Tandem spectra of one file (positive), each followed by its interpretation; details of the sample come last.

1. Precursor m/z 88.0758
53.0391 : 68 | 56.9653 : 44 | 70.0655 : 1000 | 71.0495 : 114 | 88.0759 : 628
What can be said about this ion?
C4H10NO+; most likely C4H9NO as [M+H]+. No structure assigned. (p = 0.86). Elutes at 1.3 min.
Peaks:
m/z 53.0391 C4H5+
m/z 70.0655 C4H8N+
m/z 71.0495 C4H7O+
m/z 88.0759 C4H10NO+ precursor
Structure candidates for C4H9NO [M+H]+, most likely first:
3-aminobut-3-en-2-ol, C=C(N)C(C)O (12%)
1-aminobut-3-en-1-ol, C=CCC(N)O (4%)
2-methylazetidin-2-ol, CC1(O)CCN1 (4%)
not listed (80%)

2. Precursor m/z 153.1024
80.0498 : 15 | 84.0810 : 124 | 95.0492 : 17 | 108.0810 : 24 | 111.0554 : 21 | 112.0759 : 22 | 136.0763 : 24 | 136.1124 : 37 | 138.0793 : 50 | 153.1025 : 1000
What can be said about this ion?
Composition C8H13N2O+; not identified further. (p = 1.00). Elutes at 1.4 min.
Peaks:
m/z 80.0498 C5H6N+
m/z 84.0810 C5H10N+
m/z 95.0492 C6H7O+
m/z 108.0810 C7H10N+
m/z 111.0554 C5H7N2O+
m/z 112.0759 C6H10NO+
m/z 136.0763 C8H10NO+
m/z 138.0793 C7H10N2O+•
m/z 153.1025 C8H13N2O+ precursor

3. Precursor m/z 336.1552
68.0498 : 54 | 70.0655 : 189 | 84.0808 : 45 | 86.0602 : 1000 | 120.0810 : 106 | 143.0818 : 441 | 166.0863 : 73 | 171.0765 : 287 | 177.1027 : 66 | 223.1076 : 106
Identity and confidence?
C16H22N3O5+; most likely C16H21N3O5 as [M+H]+. No structure assigned. Likely class: Carboxylic acids and derivatives. (p = 0.99). Elutes at 1.4 min.
Peaks:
m/z 68.0498 C4H6N+
m/z 70.0655 C4H8N+
m/z 84.0808 C5H10N+
m/z 86.0602 C4H8NO+
m/z 120.0810 C8H10N+
m/z 143.0818 C6H11N2O2+
m/z 166.0863 C9H12NO2+
m/z 171.0765 C7H11N2O3+
m/z 177.1027 C10H13N2O+
m/z 223.1076 C11H15N2O3+
Structure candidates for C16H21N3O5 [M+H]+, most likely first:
O=C(CNC(=O)C1CC(O)CN1)NC(Cc1ccccc1)C(=O)O (in silico) (22%)
not listed (78%)

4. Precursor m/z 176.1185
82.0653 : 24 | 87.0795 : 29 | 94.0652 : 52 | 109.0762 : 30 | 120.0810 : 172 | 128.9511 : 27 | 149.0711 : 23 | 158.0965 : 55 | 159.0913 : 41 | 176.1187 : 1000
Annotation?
Composition C10H14N3+; not identified further. (p = 0.99). Elutes at 1.4 min.
Peaks:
m/z 82.0653 C5H8N+
m/z 94.0652 C6H8N+
m/z 109.0762 C6H9N2+
m/z 120.0810 C8H10N+
m/z 159.0913 C10H11N2+
m/z 176.1187 C10H14N3+ precursor

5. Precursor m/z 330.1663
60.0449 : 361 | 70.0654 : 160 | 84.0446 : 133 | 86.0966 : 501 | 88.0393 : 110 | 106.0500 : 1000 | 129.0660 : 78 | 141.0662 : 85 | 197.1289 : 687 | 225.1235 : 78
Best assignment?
Composition C14H24N3O6+; not identified further. Likely class: Carboxylic acids and derivatives. (p = 1.00). Elutes at 1.4 min.
Peaks:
m/z 60.0449 C2H6NO+
m/z 70.0654 C4H8N+
m/z 84.0446 C4H6NO+
m/z 86.0966 C5H12N+
m/z 88.0393 C3H6NO2+
m/z 106.0500 C3H8NO3+
m/z 129.0660 C5H9N2O2+
m/z 141.0662 C6H9N2O2+
m/z 197.1289 C10H17N2O2+
m/z 225.1235 C11H17N2O3+
Structure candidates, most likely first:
Glu-Leu-Ser, CC(C)CC(NC(=O)C(N)CCC(=O)O)C(=O)NC(CO)C(=O)O as [M+H-H2O]+ (12%)
CC(C)CC(NC(=O)C1CCC(=O)N1)C(=O)NC(CO)C(=O)O as [M+H]+ (in silico) (7%)
Glu-Ile-Ser, CCC(C)C(NC(=O)C(N)CCC(=O)O)C(=O)NC(CO)C(=O)O as [M+H-H2O]+ (4%)
not listed (77%)

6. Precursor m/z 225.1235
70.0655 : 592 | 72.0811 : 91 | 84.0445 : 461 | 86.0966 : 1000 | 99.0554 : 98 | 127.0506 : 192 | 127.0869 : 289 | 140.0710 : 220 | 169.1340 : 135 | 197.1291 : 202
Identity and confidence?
Composition C11H17N2O3+; not identified further. (p = 0.99). Elutes at 1.5 min.
Peaks:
m/z 70.0655 C4H8N+
m/z 72.0811 C4H10N+
m/z 84.0445 C4H6NO+
m/z 86.0966 C5H12N+
m/z 99.0554 C4H7N2O+
m/z 127.0506 C5H7N2O2+
m/z 127.0869 C6H11N2O+
m/z 140.0710 C7H10NO2+
m/z 169.1340 C9H17N2O+
m/z 197.1291 C10H17N2O2+

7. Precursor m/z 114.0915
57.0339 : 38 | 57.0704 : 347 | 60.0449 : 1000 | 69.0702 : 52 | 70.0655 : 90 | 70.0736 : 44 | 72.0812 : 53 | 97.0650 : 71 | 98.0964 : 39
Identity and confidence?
Composition C6H12NO+; not identified further. (p = 1.00). Elutes at 1.5 min.
Peaks:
m/z 57.0704 C4H9+
m/z 60.0449 C2H6NO+
m/z 69.0702 C5H9+
m/z 70.0655 C4H8N+
m/z 72.0812 C4H10N+
m/z 97.0650 C6H9O+

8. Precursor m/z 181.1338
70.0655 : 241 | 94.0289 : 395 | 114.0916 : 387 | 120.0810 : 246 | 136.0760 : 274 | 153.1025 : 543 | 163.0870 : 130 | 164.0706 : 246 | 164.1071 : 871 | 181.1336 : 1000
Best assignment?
C10H17N2O+; most likely C10H16N2O as [M+H]+. No structure assigned. (p = 0.71). Elutes at 1.5 min.
Peaks:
m/z 70.0655 C4H8N+
m/z 94.0289 C5H4NO+
m/z 114.0916 C6H12NO+
m/z 120.0810 C8H10N+
m/z 136.0760 C8H10NO+
m/z 153.1025 C8H13N2O+
m/z 164.1071 C10H14NO+
m/z 181.1336 C10H17N2O+ precursor

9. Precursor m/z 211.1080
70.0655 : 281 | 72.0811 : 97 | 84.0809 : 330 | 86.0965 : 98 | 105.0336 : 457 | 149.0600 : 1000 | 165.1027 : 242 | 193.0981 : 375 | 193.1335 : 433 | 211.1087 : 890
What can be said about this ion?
Composition C10H15N2O3+; not identified further. (p = 0.99). Elutes at 1.5 min.
Peaks:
m/z 70.0655 C4H8N+
m/z 72.0811 C4H10N+
m/z 84.0809 C5H10N+
m/z 86.0965 C5H12N+
m/z 105.0336 C7H5O+
m/z 149.0600 C9H9O2+
m/z 165.1027 C9H13N2O+
m/z 193.0981 C10H13N2O2+
m/z 211.1087 C10H15N2O3+ precursor

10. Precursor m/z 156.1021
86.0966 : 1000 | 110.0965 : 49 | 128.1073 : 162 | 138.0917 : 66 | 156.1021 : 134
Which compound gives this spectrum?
Composition C8H14NO2+; not identified further. (p = 1.00). Elutes at 1.5 min.
Peaks:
m/z 86.0966 C5H12N+
m/z 110.0965 C7H12N+
m/z 128.1073 C7H14NO+
m/z 138.0917 C8H12NO+
m/z 156.1021 C8H14NO2+ precursor

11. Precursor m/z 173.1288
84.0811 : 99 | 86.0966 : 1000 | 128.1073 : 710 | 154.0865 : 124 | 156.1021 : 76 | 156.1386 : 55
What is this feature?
Composition C8H17N2O2+; not identified further. Likely class: Carboxylic acids and derivatives. (p = 1.00). Elutes at 1.5 min.
Peaks:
m/z 84.0811 C5H10N+
m/z 86.0966 C5H12N+
m/z 128.1073 C7H14NO+
m/z 156.1021 C8H14NO2+
Structure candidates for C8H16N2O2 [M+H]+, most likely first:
N-(5-formamidopentyl)acetamide, CC(=O)NCCCCCNC=O (in silico) (11%)
2-acetamido-4-methylpentanamide, CC(=O)NC(CC(C)C)C(N)=O (4%)
not listed (85%)

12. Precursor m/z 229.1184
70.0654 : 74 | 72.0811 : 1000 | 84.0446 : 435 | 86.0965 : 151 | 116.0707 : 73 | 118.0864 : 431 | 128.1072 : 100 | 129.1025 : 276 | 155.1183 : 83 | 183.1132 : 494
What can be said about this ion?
Composition C10H17N2O4+; not identified further. Likely class: Carboxylic acids and derivatives. (p = 1.00). Elutes at 1.5 min.
Peaks:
m/z 70.0654 C4H8N+
m/z 72.0811 C4H10N+
m/z 84.0446 C4H6NO+
m/z 86.0965 C5H12N+
m/z 116.0707 C5H10NO2+
m/z 118.0864 C5H12NO2+
m/z 128.1072 C7H14NO+
m/z 129.1025 C6H13N2O+
m/z 155.1183 C8H15N2O+
m/z 183.1132 C9H15N2O2+
Structure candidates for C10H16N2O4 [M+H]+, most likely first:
Pyroglutamylvaline, CC(C)C(NC(=O)C1CCC(=O)N1)C(=O)O (29%)
3-(3,6-dioxo-5-propan-2-ylpiperazin-2-yl)propanoic acid, CC(C)C1NC(=O)C(CCC(=O)O)NC1=O (7%)
not listed (64%)

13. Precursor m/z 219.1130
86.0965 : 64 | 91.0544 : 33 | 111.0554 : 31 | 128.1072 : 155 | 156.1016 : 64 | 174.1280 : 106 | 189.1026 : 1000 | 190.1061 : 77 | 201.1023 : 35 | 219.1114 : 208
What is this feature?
C12H15N2O2+; most likely C12H14N2O2 as [M+H]+. No structure assigned. (p = 0.78). Elutes at 1.5 min.
Peaks:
m/z 189.1026 C11H13N2O+
m/z 219.1114 C12H15N2O2+ precursor

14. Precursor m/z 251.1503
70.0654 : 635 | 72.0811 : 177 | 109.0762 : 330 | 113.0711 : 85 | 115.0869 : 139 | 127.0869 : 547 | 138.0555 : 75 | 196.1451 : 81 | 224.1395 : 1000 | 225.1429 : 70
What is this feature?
Tentative composition C12H19N4O2+. Likely class: Carboxylic acids and derivatives. (p = 0.77). Elutes at 1.6 min.
Peaks:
m/z 70.0654 C4H8N+
m/z 72.0811 C4H10N+
m/z 109.0762 C6H9N2+
m/z 113.0711 C5H9N2O+
m/z 115.0869 C5H11N2O+
m/z 127.0869 C6H11N2O+
m/z 138.0555 C7H8NO2+
m/z 196.1451 C10H18N3O+
m/z 224.1395 C11H18N3O2+

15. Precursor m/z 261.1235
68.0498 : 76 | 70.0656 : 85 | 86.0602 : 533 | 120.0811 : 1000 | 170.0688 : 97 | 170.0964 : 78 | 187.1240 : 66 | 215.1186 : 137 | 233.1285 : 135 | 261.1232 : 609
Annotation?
[M+H]+ of C14H16N2O3. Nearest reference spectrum cyclo(-L-Phe-D-6-Hyp), O=C1C(Cc2ccccc2)NC(=O)C2(O)CCCN12; the fit is partial, so an isomer is as likely. The isomer cyclo(Phe-4-Hyp) (O=C1NC(Cc2ccccc2)C(=O)N2CC(O)CC12) fits about as well. Class: Organic acids and derivatives / Carboxylic acids and derivatives. Elutes at 1.6 min.
Peaks:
m/z 68.0498 C4H6N+
m/z 70.0656 C4H8N+
m/z 86.0602 C4H8NO+
m/z 120.0811 C8H10N+
m/z 170.0964 C12H12N+
m/z 187.1240 C12H15N2+
m/z 215.1186 C13H15N2O+
m/z 261.1232 C14H17N2O3+ precursor

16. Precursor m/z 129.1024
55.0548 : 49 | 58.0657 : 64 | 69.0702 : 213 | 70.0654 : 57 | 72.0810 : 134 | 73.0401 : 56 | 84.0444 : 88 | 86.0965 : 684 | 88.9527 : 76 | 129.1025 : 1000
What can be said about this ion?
Composition C6H13N2O+; not identified further. (p = 1.00). Elutes at 1.6 min.
Peaks:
m/z 55.0548 C4H7+
m/z 58.0657 C3H8N+
m/z 69.0702 C5H9+
m/z 70.0654 C4H8N+
m/z 72.0810 C4H10N+
m/z 73.0401 C2H5N2O+
m/z 84.0444 C4H6NO+
m/z 86.0965 C5H12N+
m/z 129.1025 C6H13N2O+ precursor

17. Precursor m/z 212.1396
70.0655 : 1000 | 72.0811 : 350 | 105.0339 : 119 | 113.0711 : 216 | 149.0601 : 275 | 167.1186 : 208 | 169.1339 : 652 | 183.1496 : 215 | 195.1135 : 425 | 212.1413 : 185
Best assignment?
Composition C10H18N3O2+; not identified further. (p = 1.00). Elutes at 1.7 min.
Peaks:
m/z 70.0655 C4H8N+
m/z 72.0811 C4H10N+
m/z 105.0339 C7H5O+
m/z 113.0711 C5H9N2O+
m/z 167.1186 C9H15N2O+
m/z 169.1339 C9H17N2O+
m/z 195.1135 C10H15N2O2+
m/z 212.1413 C10H18N3O2+ precursor

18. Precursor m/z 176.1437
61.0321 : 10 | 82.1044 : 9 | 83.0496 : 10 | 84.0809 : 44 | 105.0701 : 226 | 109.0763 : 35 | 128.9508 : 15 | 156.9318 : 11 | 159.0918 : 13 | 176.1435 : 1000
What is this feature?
Composition C12H18N+; not identified further. (p = 1.00). Elutes at 1.7 min.
Peaks:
m/z 84.0809 C5H10N+
m/z 105.0701 C8H9+
m/z 176.1435 C12H18N+ precursor

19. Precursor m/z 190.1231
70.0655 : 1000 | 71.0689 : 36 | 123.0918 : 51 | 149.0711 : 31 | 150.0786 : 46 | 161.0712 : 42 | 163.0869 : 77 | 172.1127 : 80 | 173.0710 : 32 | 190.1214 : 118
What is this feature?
Composition C12H16NO+; not identified further. (p = 0.92). Elutes at 1.7 min.
Peaks:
m/z 70.0655 C4H8N+
m/z 172.1127 C12H14N+
m/z 190.1214 C12H16NO+ precursor

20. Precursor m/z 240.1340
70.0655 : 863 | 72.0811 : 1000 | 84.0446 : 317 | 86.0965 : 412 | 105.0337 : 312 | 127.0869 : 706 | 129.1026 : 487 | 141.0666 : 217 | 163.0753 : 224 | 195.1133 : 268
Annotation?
C11H18N3O3+; most likely C11H17N3O3 as [M+H]+. No structure assigned. (p = 0.73). Elutes at 1.8 min.
Peaks:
m/z 70.0655 C4H8N+
m/z 72.0811 C4H10N+
m/z 84.0446 C4H6NO+
m/z 86.0965 C5H12N+
m/z 105.0337 C7H5O+
m/z 127.0869 C6H11N2O+
m/z 129.1026 C6H13N2O+
m/z 141.0666 C6H9N2O2+
m/z 163.0753 C10H11O2+
m/z 195.1133 C10H15N2O2+
Structure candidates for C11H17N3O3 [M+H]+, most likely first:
O=C1CCC(C(=O)NCC(=O)N2CCCC2)N1 (20%)
not listed (80%)

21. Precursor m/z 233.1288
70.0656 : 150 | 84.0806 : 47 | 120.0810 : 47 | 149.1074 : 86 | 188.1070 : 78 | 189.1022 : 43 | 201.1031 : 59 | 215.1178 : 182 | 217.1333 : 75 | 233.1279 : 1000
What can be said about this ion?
Tentative composition C13H17N2O2+. (p = 0.84). Elutes at 1.8 min.
Peaks:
m/z 70.0656 C4H8N+
m/z 84.0806 C5H10N+
m/z 120.0810 C8H10N+
m/z 149.1074 C9H13N2+
m/z 188.1070 C12H14NO+
m/z 189.1022 C11H13N2O+
m/z 201.1031 C12H13N2O+
m/z 215.1178 C13H15N2O+
m/z 233.1279 C13H17N2O2+ precursor

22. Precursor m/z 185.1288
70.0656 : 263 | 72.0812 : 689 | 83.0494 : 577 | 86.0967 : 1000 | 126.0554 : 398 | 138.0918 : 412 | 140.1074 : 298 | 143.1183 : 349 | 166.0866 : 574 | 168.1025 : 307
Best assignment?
Composition C9H17N2O2+; not identified further. (p = 0.98). Elutes at 1.8 min.
Peaks:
m/z 70.0656 C4H8N+
m/z 72.0812 C4H10N+
m/z 83.0494 C5H7O+
m/z 86.0967 C5H12N+
m/z 126.0554 C6H8NO2+
m/z 138.0918 C8H12NO+
m/z 140.1074 C8H14NO+
m/z 143.1183 C7H15N2O+
m/z 168.1025 C9H14NO2+

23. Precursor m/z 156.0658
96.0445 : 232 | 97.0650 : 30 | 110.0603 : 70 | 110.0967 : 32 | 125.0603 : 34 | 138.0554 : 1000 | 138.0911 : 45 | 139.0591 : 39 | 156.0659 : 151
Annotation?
C7H10NO3+; most likely C7H9NO3 as [M+H]+. No structure assigned. (p = 0.97). Elutes at 1.8 min.
Peaks:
m/z 96.0445 C5H6NO+
m/z 110.0603 C6H8NO+
m/z 138.0554 C7H8NO2+
m/z 156.0659 C7H10NO3+ precursor
Structure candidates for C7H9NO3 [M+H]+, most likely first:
3-(5-oxo-1,2-dihydropyrrol-4-yl)propanoic acid, O=C(O)CCC1=CCNC1=O (21%)
3-(5-methyl-1,3-oxazol-4-yl)propanoic acid, Cc1ocnc1CCC(=O)O (5%)
not listed (74%)

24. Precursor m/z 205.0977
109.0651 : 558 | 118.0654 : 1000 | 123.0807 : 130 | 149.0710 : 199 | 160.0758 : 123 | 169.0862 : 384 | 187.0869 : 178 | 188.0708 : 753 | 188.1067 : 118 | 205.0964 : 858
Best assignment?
Composition C11H13N2O2+; not identified further. (p = 1.00). Elutes at 1.8 min.
Peaks:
m/z 109.0651 C7H9O+
m/z 118.0654 C8H8N+
m/z 123.0807 C8H11O+
m/z 149.0710 C8H9N2O+
m/z 160.0758 C10H10NO+
m/z 187.0869 C11H11N2O+
m/z 188.0708 C11H10NO2+
m/z 205.0964 C11H13N2O2+ precursor

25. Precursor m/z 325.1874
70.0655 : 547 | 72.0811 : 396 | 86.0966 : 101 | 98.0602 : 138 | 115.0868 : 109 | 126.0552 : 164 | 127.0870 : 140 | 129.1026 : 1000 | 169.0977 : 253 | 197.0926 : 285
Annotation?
C15H25N4O4+; most likely C15H24N4O4 as [M+H]+. No structure assigned. Likely class: Carboxylic acids and derivatives. (p = 0.91). Elutes at 1.8 min.
Peaks:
m/z 70.0655 C4H8N+
m/z 72.0811 C4H10N+
m/z 86.0966 C5H12N+
m/z 98.0602 C5H8NO+
m/z 115.0868 C5H11N2O+
m/z 126.0552 C6H8NO2+
m/z 127.0870 C6H11N2O+
m/z 129.1026 C6H13N2O+
m/z 169.0977 C8H13N2O2+
m/z 197.0926 C9H13N2O3+
Structure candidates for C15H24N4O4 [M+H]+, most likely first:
CC(NC(=O)C1CCCN1C=O)C(=O)NCC(=O)N1CCCC1 (in silico) (16%)
not listed (84%)

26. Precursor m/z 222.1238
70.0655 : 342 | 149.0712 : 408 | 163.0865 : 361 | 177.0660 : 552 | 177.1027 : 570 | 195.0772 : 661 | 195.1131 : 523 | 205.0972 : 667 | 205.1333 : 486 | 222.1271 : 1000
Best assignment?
Composition C11H16N3O2+; not identified further. (p = 0.93). Elutes at 1.8 min.
Peaks:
m/z 70.0655 C4H8N+
m/z 149.0712 C8H9N2O+
m/z 163.0865 C9H11N2O+
m/z 177.0660 C9H9N2O2+
m/z 177.1027 C10H13N2O+
m/z 195.1131 C10H15N2O2+
m/z 205.0972 C11H13N2O2+

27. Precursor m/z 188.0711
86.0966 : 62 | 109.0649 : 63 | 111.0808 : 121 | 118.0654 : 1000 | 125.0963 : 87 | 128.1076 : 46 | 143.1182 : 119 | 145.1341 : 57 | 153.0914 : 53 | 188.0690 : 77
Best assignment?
Composition C11H10NO2+; not identified further. (p = 0.93). Elutes at 1.8 min.
Peaks:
m/z 118.0654 C8H8N+
m/z 188.0690 C11H10NO2+ precursor

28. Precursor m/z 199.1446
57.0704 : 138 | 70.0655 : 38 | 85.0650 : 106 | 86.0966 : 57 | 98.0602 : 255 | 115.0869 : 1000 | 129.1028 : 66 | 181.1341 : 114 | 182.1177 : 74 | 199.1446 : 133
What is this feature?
Composition C10H19N2O2+; not identified further. (p = 0.98). Elutes at 1.8 min.
Peaks:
m/z 57.0704 C4H9+
m/z 85.0650 C5H9O+
m/z 86.0966 C5H12N+
m/z 98.0602 C5H8NO+
m/z 115.0869 C5H11N2O+
m/z 129.1028 C6H13N2O+
m/z 181.1341 C10H17N2O+
m/z 182.1177 C10H16NO2+
m/z 199.1446 C10H19N2O2+ precursor

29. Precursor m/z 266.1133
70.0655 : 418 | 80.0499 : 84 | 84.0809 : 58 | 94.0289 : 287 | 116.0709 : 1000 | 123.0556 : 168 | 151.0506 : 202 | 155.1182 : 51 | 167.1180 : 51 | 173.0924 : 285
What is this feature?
C12H16N3O4+; most likely C12H15N3O4 as [M+H]+. No structure assigned. Likely class: Carboxylic acids and derivatives. (p = 0.97). Elutes at 1.8 min.
Peaks:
m/z 70.0655 C4H8N+
m/z 80.0499 C5H6N+
m/z 84.0809 C5H10N+
m/z 94.0289 C5H4NO+
m/z 116.0709 C5H10NO2+
m/z 123.0556 C6H7N2O+
m/z 151.0506 C7H7N2O2+
m/z 167.1180 C9H15N2O+
m/z 173.0924 C7H13N2O3+
Structure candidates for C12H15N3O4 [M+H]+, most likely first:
O=C(NCC(=O)N1CCCC1C(=O)O)c1ccc[nH]1 (in silico) (21%)
not listed (79%)

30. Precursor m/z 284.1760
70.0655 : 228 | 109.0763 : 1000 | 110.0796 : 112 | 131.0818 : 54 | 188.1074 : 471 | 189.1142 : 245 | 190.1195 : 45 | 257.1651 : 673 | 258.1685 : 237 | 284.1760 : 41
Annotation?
Composition C17H22N3O+; not identified further. (p = 0.96). Elutes at 1.9 min.
Peaks:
m/z 70.0655 C4H8N+
m/z 109.0763 C6H9N2+
m/z 188.1074 C12H14NO+
m/z 257.1651 C16H21N2O+
m/z 284.1760 C17H22N3O+ precursor

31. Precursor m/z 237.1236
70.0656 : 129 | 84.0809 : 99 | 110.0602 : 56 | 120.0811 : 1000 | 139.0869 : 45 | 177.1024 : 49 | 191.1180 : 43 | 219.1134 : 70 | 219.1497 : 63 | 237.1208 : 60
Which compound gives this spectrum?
C12H17N2O3+; most likely C12H16N2O3 as [M+H]+. No structure assigned. Likely class: Carboxylic acids and derivatives. (p = 0.90). Elutes at 1.9 min.
Peaks:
m/z 70.0656 C4H8N+
m/z 84.0809 C5H10N+
m/z 110.0602 C6H8NO+
m/z 120.0811 C8H10N+
m/z 139.0869 C7H11N2O+
m/z 177.1024 C10H13N2O+
m/z 191.1180 C11H15N2O+
m/z 219.1134 C12H15N2O2+
Structure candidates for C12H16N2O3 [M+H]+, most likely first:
Ala-phe, CC(N)C(=O)NC(Cc1ccccc1)C(=O)O (17%)
not listed (83%)

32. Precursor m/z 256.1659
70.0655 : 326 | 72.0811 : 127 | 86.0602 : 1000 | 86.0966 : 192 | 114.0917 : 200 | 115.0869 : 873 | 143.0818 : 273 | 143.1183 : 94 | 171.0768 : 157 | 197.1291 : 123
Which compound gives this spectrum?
Tentative composition C12H22N3O3+. Likely class: Carboxylic acids and derivatives. (p = 0.82). Elutes at 1.9 min.
Peaks:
m/z 70.0655 C4H8N+
m/z 72.0811 C4H10N+
m/z 86.0602 C4H8NO+
m/z 86.0966 C5H12N+
m/z 114.0917 C6H12NO+
m/z 115.0869 C5H11N2O+
m/z 143.0818 C6H11N2O2+
m/z 143.1183 C7H15N2O+
m/z 171.0768 C7H11N2O3+
m/z 197.1291 C10H17N2O2+

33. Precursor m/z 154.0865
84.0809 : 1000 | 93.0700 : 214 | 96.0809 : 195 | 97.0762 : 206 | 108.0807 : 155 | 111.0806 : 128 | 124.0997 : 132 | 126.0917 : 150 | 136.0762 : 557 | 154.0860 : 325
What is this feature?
Composition C8H12NO2+; not identified further. (p = 1.00). Elutes at 1.9 min.
Peaks:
m/z 84.0809 C5H10N+
m/z 93.0700 C7H9+
m/z 96.0809 C6H10N+
m/z 108.0807 C7H10N+
m/z 111.0806 C7H11O+
m/z 126.0917 C7H12NO+
m/z 136.0762 C8H10NO+
m/z 154.0860 C8H12NO2+ precursor

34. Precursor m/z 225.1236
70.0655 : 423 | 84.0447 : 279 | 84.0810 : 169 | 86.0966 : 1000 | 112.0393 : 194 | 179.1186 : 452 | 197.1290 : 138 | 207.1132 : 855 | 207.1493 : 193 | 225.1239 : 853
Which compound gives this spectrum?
Composition C11H17N2O3+; not identified further. (p = 0.99). Elutes at 1.9 min.
Peaks:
m/z 70.0655 C4H8N+
m/z 84.0447 C4H6NO+
m/z 84.0810 C5H10N+
m/z 86.0966 C5H12N+
m/z 112.0393 C5H6NO2+
m/z 179.1186 C10H15N2O+
m/z 197.1290 C10H17N2O2+
m/z 207.1132 C11H15N2O2+
m/z 225.1239 C11H17N2O3+ precursor

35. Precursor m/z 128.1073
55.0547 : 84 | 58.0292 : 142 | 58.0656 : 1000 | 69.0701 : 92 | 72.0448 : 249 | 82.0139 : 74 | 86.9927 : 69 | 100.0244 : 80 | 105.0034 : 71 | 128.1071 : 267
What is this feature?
Composition C7H14NO+; not identified further. (p = 0.96). Elutes at 1.9 min.
Peaks:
m/z 55.0547 C4H7+
m/z 58.0292 C2H4NO+
m/z 58.0656 C3H8N+
m/z 69.0701 C5H9+
m/z 72.0448 C3H6NO+
m/z 128.1071 C7H14NO+ precursor

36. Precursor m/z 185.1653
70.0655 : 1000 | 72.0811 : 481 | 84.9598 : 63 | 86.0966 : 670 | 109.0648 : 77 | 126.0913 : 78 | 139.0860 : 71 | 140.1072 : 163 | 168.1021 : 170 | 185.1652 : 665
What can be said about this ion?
Composition C10H21N2O+; not identified further. Likely class: Carboxylic acids and derivatives. (p = 0.97). Elutes at 2.0 min.
Peaks:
m/z 70.0655 C4H8N+
m/z 72.0811 C4H10N+
m/z 86.0966 C5H12N+
m/z 126.0913 C7H12NO+
m/z 140.1072 C8H14NO+
m/z 185.1652 C10H21N2O+ precursor

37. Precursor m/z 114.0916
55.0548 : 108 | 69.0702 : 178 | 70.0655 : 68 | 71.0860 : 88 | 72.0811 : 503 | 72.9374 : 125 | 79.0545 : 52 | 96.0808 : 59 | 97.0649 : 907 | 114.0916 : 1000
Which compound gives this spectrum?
C6H12NO+; most likely C6H11NO as [M+H]+. No structure assigned. (p = 0.88). Elutes at 2.0 min.
Peaks:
m/z 55.0548 C4H7+
m/z 69.0702 C5H9+
m/z 70.0655 C4H8N+
m/z 71.0860 C5H11+
m/z 72.0811 C4H10N+
m/z 79.0545 C6H7+
m/z 96.0808 C6H10N+
m/z 97.0649 C6H9O+
m/z 114.0916 C6H12NO+ precursor

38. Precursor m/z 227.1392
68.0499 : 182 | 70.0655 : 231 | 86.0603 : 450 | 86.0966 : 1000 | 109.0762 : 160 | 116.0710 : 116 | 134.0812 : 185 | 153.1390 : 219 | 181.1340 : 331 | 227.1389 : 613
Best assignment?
C11H19N2O3+; most likely C11H18N2O3 as [M+H]+. No structure assigned. Likely class: Carboxylic acids and derivatives. (p = 0.97). Elutes at 2.0 min.
Peaks:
m/z 68.0499 C4H6N+
m/z 70.0655 C4H8N+
m/z 86.0603 C4H8NO+
m/z 86.0966 C5H12N+
m/z 109.0762 C6H9N2+
m/z 116.0710 C5H10NO2+
m/z 134.0812 C5H12NO3+
m/z 153.1390 C9H17N2+
m/z 181.1340 C10H17N2O+
m/z 227.1389 C11H19N2O3+ precursor
Structure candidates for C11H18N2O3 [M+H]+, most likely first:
CC(C)CC1NC(=O)C2C(O)CCN2C1=O (18%)
CC(C)CC1N=C(O)C2CCC(O)N2C1=O (8%)
CCC(C)C1NC(=O)C2C(O)CCN2C1=O (7%)
not listed (67%)

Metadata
Organism: Homo sapiens
Mass spectrometer: Q Exactive
Treatment: hydrogen peroxide bleaching
Material: tooth crown (enamel and dentin)
Method: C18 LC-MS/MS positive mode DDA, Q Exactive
Title: phase 3 300 human teeth samples
Repository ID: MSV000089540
